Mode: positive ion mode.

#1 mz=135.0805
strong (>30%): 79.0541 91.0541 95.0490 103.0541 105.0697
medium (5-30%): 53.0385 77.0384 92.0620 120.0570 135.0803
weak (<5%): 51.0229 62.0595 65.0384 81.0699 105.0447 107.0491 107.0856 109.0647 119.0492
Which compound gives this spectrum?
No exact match. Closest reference: Cuminaldehyde, CC(C)c1ccc(C=O)cc1 ([M+H]+ 149.0961), shifted by -14.0157 (-CH2). Likely C9H10O, observed as [M+H]+. Suggests one CH2 fewer (demethylated form or lower homolog). The link is tentative. Elutes at 10.7 min.
Annotated peaks: m/z 135.0803 C9H11O+ precursor; m/z 120.0570 C8H8O+•; m/z 119.0492 C8H7O+ (CH4 lost); m/z 107.0491 C7H7O+ (C2H4 lost); m/z 105.0697 C8H9+ (CH2O lost); m/z 103.0541 C8H7+ (CH4O lost); m/z 95.0490 C6H7O+ (C3H4 lost); m/z 91.0541 C7H7+ (C2H4O lost); m/z 79.0541 C6H7+ (C3H4O lost); m/z 77.0384 C6H5+ (C3H6O lost); m/z 65.0384 C5H5+ (C4H6O lost); m/z 53.0385 C4H5+ (C5H6O lost); m/z 51.0229 C4H3+ (C5H8O lost)

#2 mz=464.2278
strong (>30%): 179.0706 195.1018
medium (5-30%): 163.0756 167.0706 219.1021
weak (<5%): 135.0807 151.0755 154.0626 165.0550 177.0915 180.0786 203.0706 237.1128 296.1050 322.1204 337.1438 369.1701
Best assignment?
C24H34NO8+; most likely C24H30O8 as [M+NH4]+. No structure assigned. This ion alone may not settle the call. (p = 0.92). Elutes at 10.7 min.
Annotated peaks: m/z 337.1438 C21H21O4+ (C3H13NO4 lost); m/z 219.1021 C13H15O3+; m/z 195.1018 C11H15O3+; m/z 179.0706 C10H11O3+; m/z 167.0706 C9H11O3+; m/z 163.0756 C10H11O2+

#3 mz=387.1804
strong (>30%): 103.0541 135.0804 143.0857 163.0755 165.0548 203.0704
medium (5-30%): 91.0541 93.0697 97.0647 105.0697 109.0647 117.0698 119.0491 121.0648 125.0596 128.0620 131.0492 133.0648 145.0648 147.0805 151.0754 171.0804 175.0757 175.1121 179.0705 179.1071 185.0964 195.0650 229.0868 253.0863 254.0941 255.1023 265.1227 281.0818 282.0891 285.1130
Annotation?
Ion formula C22H27O6+; adduct and structure open. Class: Benzodioxoles. (p = 1.00). Elutes at 10.7 min.
Annotated peaks: m/z 282.0891 C17H14O4+•; m/z 265.1227 C18H17O2+ (C4H10O4 lost); m/z 255.1023 C16H15O3+ (C6H12O3 lost); m/z 254.0941 C16H14O3+•; m/z 253.0863 C16H13O3+ (C6H14O3 lost); m/z 203.0704 C12H11O3+ (C10H16O3 lost); m/z 195.0650 C10H11O4+ (C12H16O2 lost); m/z 185.0964 C13H13O+; m/z 179.1071 C11H15O2+; m/z 179.0705 C10H11O3+; m/z 175.1121 C12H15O+; m/z 175.0757 C11H11O2+; m/z 171.0804 C12H11O+; m/z 165.0548 C9H9O3+; m/z 163.0755 C10H11O2+; m/z 151.0754 C9H11O2+; m/z 147.0805 C10H11O+; m/z 145.0648 C10H9O+; m/z 143.0857 C11H11+; m/z 135.0804 C9H11O+; m/z 133.0648 C9H9O+; m/z 131.0492 C9H7O+; m/z 128.0620 C10H8+•; m/z 125.0596 C7H9O2+; m/z 121.0648 C8H9O+; m/z 119.0491 C8H7O+; m/z 117.0698 C9H9+; m/z 109.0647 C7H9O+; m/z 105.0697 C8H9+; m/z 103.0541 C8H7+; m/z 97.0647 C6H9O+; m/z 93.0697 C7H9+; m/z 91.0541 C7H7+

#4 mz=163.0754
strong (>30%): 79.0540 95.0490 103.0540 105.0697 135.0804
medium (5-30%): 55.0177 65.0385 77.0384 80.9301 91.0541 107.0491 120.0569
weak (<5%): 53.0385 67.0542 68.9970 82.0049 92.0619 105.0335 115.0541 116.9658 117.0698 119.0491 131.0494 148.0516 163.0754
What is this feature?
Ion formula C10H11O2+; adduct and structure open. (p = 1.00) Co-elutes with scan 3, which gives this ion as a fragment: possibly formed in the source. Elutes at 10.7 min.
Annotated peaks: m/z 163.0754 C10H11O2+ precursor; m/z 135.0804 C9H11O+ (CO lost); m/z 120.0569 C8H8O+•; m/z 107.0491 C7H7O+ (C3H4O lost); m/z 105.0697 C8H9+ (C2H2O2 lost); m/z 103.0540 C8H7+ (C2H4O2 lost); m/z 95.0490 C6H7O+ (C4H4O lost); m/z 91.0541 C7H7+ (C3H4O2 lost); m/z 79.0540 C6H7+ (C4H4O2 lost); m/z 77.0384 C6H5+ (C4H6O2 lost); m/z 65.0385 C5H5+ (C5H6O2 lost); m/z 55.0177 C3H3O+ (C7H8O lost)

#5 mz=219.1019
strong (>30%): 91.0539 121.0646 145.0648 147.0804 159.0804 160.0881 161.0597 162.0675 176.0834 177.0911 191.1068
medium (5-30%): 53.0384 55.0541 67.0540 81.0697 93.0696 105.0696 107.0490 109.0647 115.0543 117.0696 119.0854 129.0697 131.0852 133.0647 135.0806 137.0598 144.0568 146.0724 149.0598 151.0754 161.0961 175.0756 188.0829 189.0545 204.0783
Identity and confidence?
Ion formula C13H15O3+; adduct and structure open. (p = 1.00). Elutes at 10.7 min.
Annotated peaks: m/z 204.0783 C12H12O3+•; m/z 191.1068 C12H15O2+ (CO lost); m/z 189.0545 C11H9O3+ (C2H6 lost); m/z 188.0829 C12H12O2+•; m/z 177.0911 C11H13O2+ (C2H2O lost); m/z 176.0834 C11H12O2+•; m/z 175.0756 C11H11O2+ (C2H4O lost); m/z 162.0675 C10H10O2+•; m/z 161.0961 C11H13O+ (C2H2O2 lost); m/z 161.0597 C10H9O2+ (C3H6O lost); m/z 160.0881 C11H12O+•; m/z 159.0804 C11H11O+ (C2H4O2 lost); m/z 151.0754 C9H11O2+ (C4H4O lost); m/z 149.0598 C9H9O2+ (C4H6O lost); m/z 147.0804 C10H11O+ (C3H4O2 lost); m/z 146.0724 C10H10O+•; m/z 145.0648 C10H9O+ (C3H6O2 lost); m/z 144.0568 C10H8O+•; m/z 137.0598 C8H9O2+ (C5H6O lost); m/z 135.0806 C9H11O+ (C4H4O2 lost); m/z 133.0647 C9H9O+ (C4H6O2 lost); m/z 131.0852 C10H11+ (C3H4O3 lost); m/z 129.0697 C10H9+ (C3H6O3 lost); m/z 121.0646 C8H9O+ (C5H6O2 lost); m/z 119.0854 C9H11+ (C4H4O3 lost); m/z 117.0696 C9H9+ (C4H6O3 lost); m/z 115.0543 C9H7+ (C4H8O3 lost); m/z 109.0647 C7H9O+ (C6H6O2 lost); m/z 107.0490 C7H7O+ (C6H8O2 lost); m/z 105.0696 C8H9+ (C5H6O3 lost); m/z 93.0696 C7H9+ (C6H6O3 lost); m/z 91.0539 C7H7+ (C6H8O3 lost); m/z 81.0697 C6H9+ (C7H6O3 lost); m/z 67.0540 C5H7+ (C8H8O3 lost); m/z 55.0541 C4H7+ (C9H8O3 lost); m/z 53.0384 C4H5+ (C9H10O3 lost)

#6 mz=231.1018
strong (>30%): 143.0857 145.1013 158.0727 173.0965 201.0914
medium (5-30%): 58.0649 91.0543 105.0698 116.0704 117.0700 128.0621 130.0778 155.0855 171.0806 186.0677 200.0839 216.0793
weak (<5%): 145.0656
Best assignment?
Ion formula C14H15O3+; adduct and structure open. (p = 0.99). Elutes at 10.7 min.
Annotated peaks: m/z 201.0914 C13H13O2+ (CH2O lost); m/z 200.0839 C13H12O2+•; m/z 173.0965 C12H13O+ (C2H2O2 lost); m/z 171.0806 C12H11O+ (C2H4O2 lost); m/z 158.0727 C11H10O+•; m/z 155.0855 C12H11+ (C2H4O3 lost); m/z 145.1013 C11H13+ (C3H2O3 lost); m/z 145.0656 C10H9O+ (C4H6O2 lost); m/z 143.0857 C11H11+ (C3H4O3 lost); m/z 130.0778 C10H10+•; m/z 117.0700 C9H9+ (C5H6O3 lost); m/z 105.0698 C8H9+ (C6H6O3 lost); m/z 91.0543 C7H7+ (C7H8O3 lost)

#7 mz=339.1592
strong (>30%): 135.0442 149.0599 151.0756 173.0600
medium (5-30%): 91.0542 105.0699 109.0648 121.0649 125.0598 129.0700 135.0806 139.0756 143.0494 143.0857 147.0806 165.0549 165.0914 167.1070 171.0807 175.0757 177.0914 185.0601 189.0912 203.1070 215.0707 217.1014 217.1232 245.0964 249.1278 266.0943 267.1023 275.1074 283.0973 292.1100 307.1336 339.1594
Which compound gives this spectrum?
Ion formula C21H23O4+; adduct and structure open. (p = 0.96). Elutes at 10.8 min.
Annotated peaks: m/z 339.1594 C21H23O4+ precursor; m/z 307.1336 C20H19O3+ (CH4O lost); m/z 292.1100 C19H16O3+•; m/z 275.1074 C19H15O2+ (C2H8O2 lost); m/z 267.1023 C17H15O3+ (C4H8O lost); m/z 266.0943 C17H14O3+•; m/z 249.1278 C18H17O+ (C3H6O3 lost); m/z 245.0964 C18H13O+ (C3H10O3 lost); m/z 217.1014 C17H13+ (C4H10O4 lost); m/z 215.0707 C13H11O3+ (C8H12O lost); m/z 203.1070 C13H15O2+ (C8H8O2 lost); m/z 189.0912 C12H13O2+ (C9H10O2 lost); m/z 185.0601 C12H9O2+ (C9H14O2 lost); m/z 177.0914 C11H13O2+ (C10H10O2 lost); m/z 175.0757 C11H11O2+ (C10H12O2 lost); m/z 173.0600 C11H9O2+ (C10H14O2 lost); m/z 171.0807 C12H11O+ (C9H12O3 lost); m/z 167.1070 C10H15O2+ (C11H8O2 lost); m/z 165.0914 C10H13O2+ (C11H10O2 lost); m/z 165.0549 C9H9O3+ (C12H14O lost); m/z 151.0756 C9H11O2+ (C12H12O2 lost); m/z 149.0599 C9H9O2+ (C12H14O2 lost); m/z 147.0806 C10H11O+ (C11H12O3 lost); m/z 143.0857 C11H11+ (C10H12O4 lost); m/z 143.0494 C10H7O+ (C11H16O3 lost); m/z 139.0756 C8H11O2+; m/z 135.0806 C9H11O+; m/z 135.0442 C8H7O2+; m/z 129.0700 C10H9+; m/z 125.0598 C7H9O2+; m/z 121.0649 C8H9O+; m/z 109.0648 C7H9O+; m/z 105.0699 C8H9+; m/z 91.0542 C7H7+

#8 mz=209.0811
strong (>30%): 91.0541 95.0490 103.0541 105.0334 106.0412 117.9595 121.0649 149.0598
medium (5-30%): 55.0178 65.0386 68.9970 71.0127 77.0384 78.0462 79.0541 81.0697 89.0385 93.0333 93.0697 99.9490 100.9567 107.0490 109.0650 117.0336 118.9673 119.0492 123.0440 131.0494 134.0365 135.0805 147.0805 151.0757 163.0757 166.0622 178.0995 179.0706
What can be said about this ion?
Ion formula C11H13O4+; adduct and structure open. (p = 1.00). Elutes at 10.8 min.
Annotated peaks: m/z 179.0706 C10H11O3+ (CH2O lost); m/z 163.0757 C10H11O2+ (CH2O2 lost); m/z 151.0757 C9H11O2+ (C2H2O2 lost); m/z 149.0598 C9H9O2+ (C2H4O2 lost); m/z 147.0805 C10H11O+ (CH2O3 lost); m/z 135.0805 C9H11O+ (C2H2O3 lost); m/z 134.0365 C8H6O2+•; m/z 131.0494 C9H7O+ (C2H6O3 lost); m/z 123.0440 C7H7O2+ (C4H6O2 lost); m/z 121.0649 C8H9O+ (C3H4O3 lost); m/z 119.0492 C8H7O+ (C3H6O3 lost); m/z 117.0336 C8H5O+ (C3H8O3 lost); m/z 109.0650 C7H9O+ (C4H4O3 lost); m/z 107.0490 C7H7O+ (C4H6O3 lost); m/z 106.0412 C7H6O+•; m/z 105.0334 C7H5O+ (C4H8O3 lost); m/z 103.0541 C8H7+ (C3H6O4 lost); m/z 95.0490 C6H7O+ (C5H6O3 lost); m/z 93.0697 C7H9+ (C4H4O4 lost); m/z 93.0333 C6H5O+ (C5H8O3 lost); m/z 91.0541 C7H7+ (C4H6O4 lost); m/z 89.0385 C7H5+ (C4H8O4 lost); m/z 81.0697 C6H9+ (C5H4O4 lost); m/z 79.0541 C6H7+ (C5H6O4 lost); m/z 78.0462 C6H6+•; m/z 77.0384 C6H5+ (C5H8O4 lost); m/z 71.0127 C3H3O2+ (C8H10O2 lost); m/z 68.9970 C3HO2+ (C8H12O2 lost); m/z 65.0386 C5H5+ (C6H8O4 lost); m/z 55.0178 C3H3O+ (C8H10O3 lost)

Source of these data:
Organism or sample type: Piper
Instrument: Orbitrap ID-X
Preparation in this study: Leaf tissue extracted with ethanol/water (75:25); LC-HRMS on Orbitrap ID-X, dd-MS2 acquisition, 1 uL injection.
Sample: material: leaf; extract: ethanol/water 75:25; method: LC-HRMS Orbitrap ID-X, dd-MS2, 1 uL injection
Dataset: Piper Plants LC-HRMS Screening
